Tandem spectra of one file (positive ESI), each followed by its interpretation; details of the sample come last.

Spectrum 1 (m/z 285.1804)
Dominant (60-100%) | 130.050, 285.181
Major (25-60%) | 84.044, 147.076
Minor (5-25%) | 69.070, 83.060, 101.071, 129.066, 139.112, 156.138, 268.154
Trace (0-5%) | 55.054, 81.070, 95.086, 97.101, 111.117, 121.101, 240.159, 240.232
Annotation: Composition C14H25N2O4+; not identified further. Likely class: Carboxylic acids and derivatives. Energy setting: 30.
Peaks: m/z 69.070 C5H9+; m/z 83.060 C4H7N2+; m/z 84.044 C4H6NO+; m/z 101.071 C4H9N2O+ loss of C10H16O3; m/z 111.117 C8H15+ loss of C6H10N2O4; m/z 129.066 C5H9N2O2+ loss of C9H16O2; m/z 130.050 C5H8NO3+ loss of C9H17NO; m/z 139.112 C9H15O+ loss of C5H10N2O3; m/z 147.076 C5H11N2O3+ loss of C9H14O; m/z 156.138 C9H18NO+ loss of C5H7NO3; m/z 268.154 C14H22NO4+ loss of NH3; m/z 285.181 C14H25N2O4+ precursor

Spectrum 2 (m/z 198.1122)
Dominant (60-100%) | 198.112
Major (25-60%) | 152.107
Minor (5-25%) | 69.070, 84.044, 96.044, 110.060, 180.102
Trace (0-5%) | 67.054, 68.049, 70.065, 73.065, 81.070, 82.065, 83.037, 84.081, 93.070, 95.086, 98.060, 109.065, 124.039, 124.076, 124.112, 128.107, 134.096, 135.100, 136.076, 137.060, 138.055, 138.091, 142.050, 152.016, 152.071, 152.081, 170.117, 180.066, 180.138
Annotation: Composition C10H16NO3+; not identified further. Energy setting: 30.
Peaks: m/z 69.070 C5H9+ loss of C5H7NO3; m/z 84.044 C4H6NO+ loss of C6H10O2; m/z 84.081 C5H10N+ loss of C5H6O3; m/z 95.086 C7H11+ loss of C3H5NO3; m/z 96.044 C5H6NO+ loss of C5H10O2; m/z 98.060 C5H8NO+ loss of C5H8O2; m/z 110.060 C6H8NO+ loss of C4H8O2; m/z 124.076 C7H10NO+ loss of C3H6O2; m/z 124.112 C8H14N+ loss of C2H2O3; m/z 137.060 C8H9O2+ loss of C2H7NO; m/z 138.055 C7H8NO2+ loss of C3H8O; m/z 138.091 C8H12NO+ loss of C2H4O2; m/z 142.050 C6H8NO3+ loss of C4H8; m/z 152.071 C8H10NO2+ loss of C2H6O; m/z 152.107 C9H14NO+ loss of CH2O2; m/z 170.117 C9H16NO2+ loss of CO; m/z 180.102 C10H14NO2+ loss of H2O; m/z 198.112 C10H16NO3+ precursor

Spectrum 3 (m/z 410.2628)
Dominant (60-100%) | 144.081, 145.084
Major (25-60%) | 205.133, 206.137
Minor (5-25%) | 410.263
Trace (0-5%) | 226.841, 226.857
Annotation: Unknown. Energy setting: 30.

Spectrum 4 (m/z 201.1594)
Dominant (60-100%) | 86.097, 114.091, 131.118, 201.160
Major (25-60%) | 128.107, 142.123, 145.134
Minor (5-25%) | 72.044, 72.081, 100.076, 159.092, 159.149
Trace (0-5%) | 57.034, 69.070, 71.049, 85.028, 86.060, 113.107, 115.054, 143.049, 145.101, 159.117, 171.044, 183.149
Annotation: Ion C10H21N2O2+, likely [M+H]+ of C10H20N2O2; structure open. Likely class: Carboxylic acids and derivatives. Energy setting: 30.
Candidates for C10H20N2O2 [M+H]+, with the chance of each: 0.12 CCC(=O)NCCCCCNC(C)=O (in silico); 0.88 other
Peaks: m/z 71.049 C4H7O+ loss of C6H14N2O; m/z 72.044 C3H6NO+ loss of C7H15NO; m/z 72.081 C4H10N+ loss of C6H11NO2; m/z 86.097 C5H12N+ loss of C5H9NO2; m/z 100.076 C5H10NO+ loss of C5H11NO; m/z 113.107 C6H13N2+ loss of C4H8O2; m/z 114.091 C6H12NO+ loss of C4H9NO; m/z 128.107 C7H14NO+ loss of C3H7NO; m/z 131.118 C6H15N2O+ loss of C4H6O; m/z 142.123 C8H16NO+ loss of C2H5NO; m/z 145.134 C7H17N2O+ loss of C3H4O; m/z 159.149 C8H19N2O+ loss of C2H2O; m/z 183.149 C10H19N2O+ loss of H2O; m/z 201.160 C10H21N2O2+ precursor

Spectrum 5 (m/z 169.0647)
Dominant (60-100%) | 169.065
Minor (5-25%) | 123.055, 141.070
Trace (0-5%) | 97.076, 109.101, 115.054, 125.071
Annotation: Composition C12H9O+; not identified further. Energy setting: 30.
Peaks: m/z 115.054 C9H7+ loss of C3H2O; m/z 141.070 C11H9+ loss of CO; m/z 169.065 C12H9O+ precursor

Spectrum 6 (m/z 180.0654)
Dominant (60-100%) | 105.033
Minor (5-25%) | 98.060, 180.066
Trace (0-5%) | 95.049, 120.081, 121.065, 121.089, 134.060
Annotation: Composition C9H10NO3+; not identified further. Likely class: Benzene and substituted derivatives. Energy setting: 30.
Peaks: m/z 98.060 C5H8NO+ loss of C4H2O2; m/z 105.033 C7H5O+ loss of C2H5NO2; m/z 121.065 C8H9O+ loss of CHNO2; m/z 180.066 C9H10NO3+ precursor

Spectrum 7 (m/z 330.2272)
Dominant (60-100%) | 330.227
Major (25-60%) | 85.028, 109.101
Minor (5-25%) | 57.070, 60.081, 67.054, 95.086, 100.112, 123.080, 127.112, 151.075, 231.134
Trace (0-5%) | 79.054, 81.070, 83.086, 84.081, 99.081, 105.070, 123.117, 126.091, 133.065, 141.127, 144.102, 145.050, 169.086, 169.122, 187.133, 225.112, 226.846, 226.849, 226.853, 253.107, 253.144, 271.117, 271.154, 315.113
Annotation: CAR 10:1;O, C17H31NO5, [M+H]+; acylcarnitine by its class-specific fragments. Energy setting: 30.
Peaks: m/z 57.070 C4H9+; m/z 60.081 C3H10N+; m/z 67.054 C5H7+; m/z 81.070 C6H9+; m/z 85.028 C4H5O2+; m/z 95.086 C7H11+; m/z 100.112 C6H14N+; m/z 105.070 C8H9+; m/z 109.101 C8H13+; m/z 123.080 C8H11O+; m/z 123.117 C9H15+; m/z 126.091 C7H12NO+; m/z 127.112 C8H15O+; m/z 141.127 C9H17O+ loss of C8H15NO4; m/z 144.102 C7H14NO2+ loss of C10H18O3; m/z 145.050 C6H9O4+ loss of C11H23NO; m/z 151.075 C9H11O2+ loss of C8H21NO3; m/z 169.086 C9H13O3+ loss of C8H19NO2; m/z 169.122 C10H17O2+ loss of C7H15NO3; m/z 271.154 C14H23O5+ loss of C3H9N; m/z 330.227 C17H32NO5+ precursor

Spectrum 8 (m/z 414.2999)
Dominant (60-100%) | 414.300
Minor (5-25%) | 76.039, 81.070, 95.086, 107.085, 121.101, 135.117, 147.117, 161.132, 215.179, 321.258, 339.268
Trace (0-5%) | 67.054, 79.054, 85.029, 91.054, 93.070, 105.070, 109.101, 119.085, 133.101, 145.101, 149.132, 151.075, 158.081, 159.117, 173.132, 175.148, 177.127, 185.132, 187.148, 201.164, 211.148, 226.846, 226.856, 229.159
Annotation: Composition C26H40NO3+; not identified further. Likely class: Steroids and steroid derivatives. Energy setting: 30.
Peaks: m/z 67.054 C5H7+; m/z 76.039 C2H6NO2+; m/z 79.054 C6H7+; m/z 81.070 C6H9+; m/z 85.029 C4H5O2+; m/z 91.054 C7H7+; m/z 93.070 C7H9+; m/z 95.086 C7H11+; m/z 105.070 C8H9+; m/z 107.085 C8H11+; m/z 109.101 C8H13+; m/z 119.085 C9H11+; m/z 121.101 C9H13+; m/z 133.101 C10H13+; m/z 135.117 C10H15+; m/z 145.101 C11H13+; m/z 147.117 C11H15+; m/z 149.132 C11H17+; m/z 151.075 C9H11O2+; m/z 158.081 C7H12NO3+; m/z 159.117 C12H15+; m/z 161.132 C12H17+; m/z 173.132 C13H17+; m/z 175.148 C13H19+; m/z 177.127 C12H17O+; m/z 185.132 C14H17+; m/z 187.148 C14H19+; m/z 201.164 C15H21+; m/z 211.148 C16H19+; m/z 215.179 C16H23+ loss of C10H17NO3; m/z 229.159 C16H21O+ loss of C10H19NO2; m/z 321.258 C24H33+ loss of C2H7NO3; m/z 339.268 C24H35O+ loss of C2H5NO2; m/z 414.300 C26H40NO3+ precursor

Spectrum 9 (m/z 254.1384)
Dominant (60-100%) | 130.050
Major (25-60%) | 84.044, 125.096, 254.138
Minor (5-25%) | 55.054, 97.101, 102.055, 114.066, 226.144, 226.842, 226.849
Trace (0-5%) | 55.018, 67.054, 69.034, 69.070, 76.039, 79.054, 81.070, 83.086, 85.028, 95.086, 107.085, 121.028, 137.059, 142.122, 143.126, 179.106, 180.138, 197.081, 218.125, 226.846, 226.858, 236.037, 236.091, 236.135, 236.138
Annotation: Composition C13H20NO4+; not identified further. Likely class: Carboxylic acids and derivatives. May be an in-source fragment. Energy setting: 30.
Peaks: m/z 55.054 C4H7+ loss of C9H13NO4; m/z 69.034 C4H5O+ loss of C9H15NO3; m/z 83.086 C6H11+ loss of C7H9NO4; m/z 84.044 C4H6NO+ loss of C9H14O3; m/z 97.101 C7H13+ loss of C6H7NO4; m/z 102.055 C4H8NO2+ loss of C9H12O2; m/z 125.096 C8H13O+ loss of C5H7NO3; m/z 130.050 C5H8NO3+ loss of C8H12O; m/z 180.138 C11H18NO+ loss of C2H2O3; m/z 197.081 C10H13O4+ loss of C3H7N; m/z 226.144 C12H20NO3+ loss of CO; m/z 254.138 C13H20NO4+ precursor

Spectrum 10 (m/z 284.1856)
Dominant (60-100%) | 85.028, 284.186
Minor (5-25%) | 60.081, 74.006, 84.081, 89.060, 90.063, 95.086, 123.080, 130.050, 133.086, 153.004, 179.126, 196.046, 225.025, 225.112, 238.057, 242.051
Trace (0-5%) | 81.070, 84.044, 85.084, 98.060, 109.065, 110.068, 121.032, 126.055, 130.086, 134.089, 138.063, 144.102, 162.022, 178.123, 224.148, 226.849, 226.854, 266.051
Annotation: Lipid: CAR 8:2 (C15H25NO4, [M+H]+). Energy setting: 30.
Peaks: m/z 60.081 C3H10N+; m/z 84.081 C5H10N+; m/z 85.028 C4H5O2+ loss of C11H21NO2; m/z 95.086 C7H11+ loss of C8H15NO4; m/z 123.080 C8H11O+ loss of C7H15NO3; m/z 130.050 C5H8NO3+ loss of C10H18O; m/z 178.123 C11H16NO+ loss of C4H10O3; m/z 225.112 C12H17O4+ loss of C3H9N; m/z 284.186 C15H26NO4+ precursor

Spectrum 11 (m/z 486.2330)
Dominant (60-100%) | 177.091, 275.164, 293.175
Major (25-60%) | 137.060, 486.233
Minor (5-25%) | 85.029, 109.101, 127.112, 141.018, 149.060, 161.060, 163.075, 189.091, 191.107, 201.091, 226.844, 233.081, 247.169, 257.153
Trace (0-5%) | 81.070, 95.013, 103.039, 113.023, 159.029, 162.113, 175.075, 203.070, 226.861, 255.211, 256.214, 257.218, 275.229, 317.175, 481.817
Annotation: Ion C23H36NO10+, likely [M+NH4]+ of C23H32O10; structure open. Energy setting: 30.
Peaks: m/z 81.070 C6H9+; m/z 85.029 C4H5O2+; m/z 109.101 C8H13+; m/z 127.112 C8H15O+; m/z 137.060 C8H9O2+; m/z 141.018 C6H5O4+; m/z 149.060 C9H9O2+; m/z 159.029 C6H7O5+; m/z 161.060 C10H9O2+; m/z 162.113 C7H16NO3+; m/z 163.075 C10H11O2+; m/z 177.091 C11H13O2+; m/z 189.091 C12H13O2+; m/z 191.107 C12H15O2+; m/z 201.091 C13H13O2+; m/z 233.081 C13H13O4+; m/z 247.169 C16H23O2+; m/z 255.211 C19H27+; m/z 257.153 C17H21O2+; m/z 275.164 C17H23O3+; m/z 293.175 C17H25O4+ loss of C6H11NO6; m/z 486.233 C23H36NO10+ precursor

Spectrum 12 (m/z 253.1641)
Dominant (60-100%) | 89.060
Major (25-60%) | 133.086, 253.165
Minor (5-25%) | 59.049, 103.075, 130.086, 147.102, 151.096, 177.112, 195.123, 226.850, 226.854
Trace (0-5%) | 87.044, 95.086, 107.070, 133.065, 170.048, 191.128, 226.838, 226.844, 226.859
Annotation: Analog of Tetraethyleneglycol monobutyl ether (CCCCOCCOCCOCCOCCO); mass difference +1.9793, +O -CH2. Likely C11H24O6, observed as [M+H]+. The scaffold is a hypothesis. Energy setting: 30.
Peaks: m/z 59.049 C3H7O+ loss of C8H18O5; m/z 87.044 C4H7O2+ loss of C7H18O4; m/z 89.060 C4H9O2+ loss of C7H16O4; m/z 103.075 C5H11O2+ loss of C6H14O4; m/z 107.070 C4H11O3+ loss of C7H14O3; m/z 133.086 C6H13O3+ loss of C5H12O3; m/z 147.102 C7H15O3+ loss of C4H10O3; m/z 151.096 C6H15O4+ loss of C5H10O2; m/z 177.112 C8H17O4+ loss of C3H8O2; m/z 195.123 C8H19O5+ loss of C3H6O; m/z 253.165 C11H25O6+ precursor

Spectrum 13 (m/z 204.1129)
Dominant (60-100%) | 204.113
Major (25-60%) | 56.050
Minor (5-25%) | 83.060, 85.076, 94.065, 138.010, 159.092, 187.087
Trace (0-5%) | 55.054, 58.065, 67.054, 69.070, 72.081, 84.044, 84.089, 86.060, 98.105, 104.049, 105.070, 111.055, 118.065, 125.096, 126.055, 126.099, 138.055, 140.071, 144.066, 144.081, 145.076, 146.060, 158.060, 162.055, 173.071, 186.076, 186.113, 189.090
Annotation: Level 3: C11H13N3O | [M+H]+ | 4-Aminoantipyrine or isomer | Cc1c(N)c(=O)n(-c2ccccc2)n1C. Compound class: Organoheterocyclic compounds / Azoles. Energy setting: 30.
Peaks: m/z 56.050 C3H6N+ loss of C8H8N2O; m/z 58.065 C3H8N+ loss of C8H6N2O; m/z 83.060 C4H7N2+ loss of C7H7NO; m/z 85.076 C4H9N2+ loss of C7H5NO; m/z 94.065 C6H8N+ loss of C5H6N2O; m/z 104.049 C7H6N+ loss of C4H8N2O; m/z 111.055 C5H7N2O+ loss of C6H7N; m/z 118.065 C8H8N+ loss of C3H6N2O; m/z 145.076 C9H9N2+ loss of C2H5NO; m/z 146.060 C9H8NO+ loss of C2H6N2; m/z 158.060 C10H8NO+ loss of CH6N2; m/z 159.092 C10H11N2+ loss of CH3NO; m/z 173.071 C10H9N2O+ loss of CH5N; m/z 187.087 C11H11N2O+ loss of NH3; m/z 204.113 C11H14N3O+ precursor

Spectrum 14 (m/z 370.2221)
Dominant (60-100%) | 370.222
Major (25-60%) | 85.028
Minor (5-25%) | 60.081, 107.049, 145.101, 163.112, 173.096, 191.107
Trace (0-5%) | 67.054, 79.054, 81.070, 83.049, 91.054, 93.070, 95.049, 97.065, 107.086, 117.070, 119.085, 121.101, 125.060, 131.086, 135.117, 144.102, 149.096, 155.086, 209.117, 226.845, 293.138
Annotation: acylcarnitine; CAR 12:3;O2; C19H31NO6; [M+H]+. Energy setting: 30.
Peaks: m/z 60.081 C3H10N+; m/z 67.054 C5H7+; m/z 79.054 C6H7+; m/z 81.070 C6H9+; m/z 85.028 C4H5O2+; m/z 91.054 C7H7+; m/z 93.070 C7H9+; m/z 95.049 C6H7O+; m/z 97.065 C6H9O+; m/z 107.049 C7H7O+; m/z 107.086 C8H11+; m/z 121.101 C9H13+; m/z 131.086 C10H11+; m/z 135.117 C10H15+; m/z 144.102 C7H14NO2+; m/z 145.101 C11H13+; m/z 149.096 C10H13O+; m/z 155.086 C12H11+; m/z 163.112 C11H15O+; m/z 173.096 C12H13O+ loss of C7H19NO5; m/z 191.107 C12H15O2+ loss of C7H17NO4; m/z 370.222 C19H32NO6+ precursor

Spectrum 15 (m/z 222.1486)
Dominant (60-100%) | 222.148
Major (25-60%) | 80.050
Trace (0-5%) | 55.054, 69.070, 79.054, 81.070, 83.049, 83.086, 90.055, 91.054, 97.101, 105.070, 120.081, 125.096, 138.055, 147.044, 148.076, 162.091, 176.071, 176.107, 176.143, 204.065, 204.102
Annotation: Composition C13H20NO2+; not identified further. Energy setting: 30.
Peaks: m/z 55.054 C4H7+ loss of C9H13NO2; m/z 80.050 C5H6N+ loss of C8H14O2; m/z 83.086 C6H11+ loss of C7H9NO2; m/z 97.101 C7H13+ loss of C6H7NO2; m/z 105.070 C8H9+ loss of C5H11NO2; m/z 176.107 C11H14NO+ loss of C2H6O; m/z 222.148 C13H20NO2+ precursor

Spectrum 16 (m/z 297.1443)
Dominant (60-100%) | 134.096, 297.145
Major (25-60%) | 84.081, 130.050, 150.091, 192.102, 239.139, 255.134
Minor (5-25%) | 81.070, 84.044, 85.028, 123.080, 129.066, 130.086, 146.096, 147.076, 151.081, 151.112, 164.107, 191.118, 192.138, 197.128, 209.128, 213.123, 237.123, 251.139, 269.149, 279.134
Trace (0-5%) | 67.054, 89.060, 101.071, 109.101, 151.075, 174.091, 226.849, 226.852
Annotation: Ion C14H21N2O5+, likely [M+H]+ of C14H20N2O5; structure open. Likely class: Carboxylic acids and derivatives. Energy setting: 30.
Peaks: m/z 67.054 C5H7+; m/z 81.070 C6H9+; m/z 84.044 C4H6NO+; m/z 84.081 C5H10N+; m/z 85.028 C4H5O2+; m/z 89.060 C4H9O2+; m/z 101.071 C4H9N2O+ loss of C10H12O4; m/z 109.101 C8H13+ loss of C6H8N2O5; m/z 123.080 C8H11O+ loss of C6H10N2O4; m/z 129.066 C5H9N2O2+ loss of C9H12O3; m/z 130.050 C5H8NO3+ loss of C9H13NO2; m/z 130.086 C6H12NO2+ loss of C8H9NO3; m/z 134.096 C9H12N+ loss of C5H9NO5; m/z 146.096 C10H12N+ loss of C4H9NO5; m/z 147.076 C5H11N2O3+ loss of C9H10O2; m/z 150.091 C9H12NO+ loss of C5H9NO4; m/z 151.075 C9H11O2+ loss of C5H10N2O3; m/z 151.112 C10H15O+ loss of C4H6N2O4; m/z 164.107 C10H14NO+ loss of C4H7NO4; m/z 174.091 C11H12NO+ loss of C3H9NO4; m/z 191.118 C11H15N2O+ loss of C3H6O4; m/z 192.102 C11H14NO2+ loss of C3H7NO3; m/z 192.138 C12H18NO+ loss of C2H3NO4; m/z 197.128 C10H17N2O2+ loss of C4H4O3; m/z 209.128 C11H17N2O2+ loss of C3H4O3; m/z 213.123 C10H17N2O3+ loss of C4H4O2; m/z 237.123 C12H17N2O3+ loss of C2H4O2; m/z 239.139 C12H19N2O3+ loss of C2H2O2; m/z 251.139 C13H19N2O3+ loss of CH2O2; m/z 255.134 C12H19N2O4+ loss of C2H2O; m/z 269.149 C13H21N2O4+ loss of CO; m/z 279.134 C14H19N2O4+ loss of H2O; m/z 297.145 C14H21N2O5+ precursor

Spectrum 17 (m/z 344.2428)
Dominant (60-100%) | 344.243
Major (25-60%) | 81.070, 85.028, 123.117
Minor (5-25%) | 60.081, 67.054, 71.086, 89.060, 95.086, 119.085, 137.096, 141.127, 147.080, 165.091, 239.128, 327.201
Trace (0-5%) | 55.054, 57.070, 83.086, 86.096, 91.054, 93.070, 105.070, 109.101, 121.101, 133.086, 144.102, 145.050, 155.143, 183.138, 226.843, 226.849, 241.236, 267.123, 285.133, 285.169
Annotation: Fragments are those of a acylcarnitine. Mass fits CAR 11:1;O, C18H33NO5, as [M+H]+. The places of the oxygens and of any double bond are not determined. Energy setting: 30.
Peaks: m/z 57.070 C4H9+; m/z 60.081 C3H10N+; m/z 67.054 C5H7+; m/z 71.086 C5H11+; m/z 81.070 C6H9+; m/z 85.028 C4H5O2+; m/z 91.054 C7H7+; m/z 95.086 C7H11+; m/z 119.085 C9H11+; m/z 123.117 C9H15+; m/z 137.096 C9H13O+; m/z 141.127 C9H17O+; m/z 144.102 C7H14NO2+; m/z 147.080 C10H11O+ loss of C8H23NO4; m/z 155.143 C10H19O+ loss of C8H15NO4; m/z 165.091 C10H13O2+ loss of C8H21NO3; m/z 183.138 C11H19O2+ loss of C7H15NO3; m/z 285.169 C15H25O5+ loss of C3H9N; m/z 344.243 C18H34NO5+ precursor

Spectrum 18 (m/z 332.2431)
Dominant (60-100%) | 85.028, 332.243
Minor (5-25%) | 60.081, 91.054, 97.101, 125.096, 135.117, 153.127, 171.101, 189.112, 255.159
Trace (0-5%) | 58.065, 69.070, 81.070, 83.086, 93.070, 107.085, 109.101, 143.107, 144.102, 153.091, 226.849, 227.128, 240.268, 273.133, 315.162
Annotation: [M+H]+ of CAR 10:0;O, C17H33NO5 (rule-based lipid annotation). Energy setting: 30.
Peaks: m/z 60.081 C3H10N+; m/z 85.028 C4H5O2+; m/z 91.054 C7H7+; m/z 97.101 C7H13+; m/z 125.096 C8H13O+; m/z 135.117 C10H15+ loss of C7H19NO5; m/z 144.102 C7H14NO2+ loss of C10H20O3; m/z 153.127 C10H17O+ loss of C7H17NO4; m/z 171.101 C9H15O3+ loss of C8H19NO2; m/z 189.112 C9H17O4+ loss of C8H17NO; m/z 255.159 C14H23O4+ loss of C3H11NO; m/z 332.243 C17H34NO5+ precursor
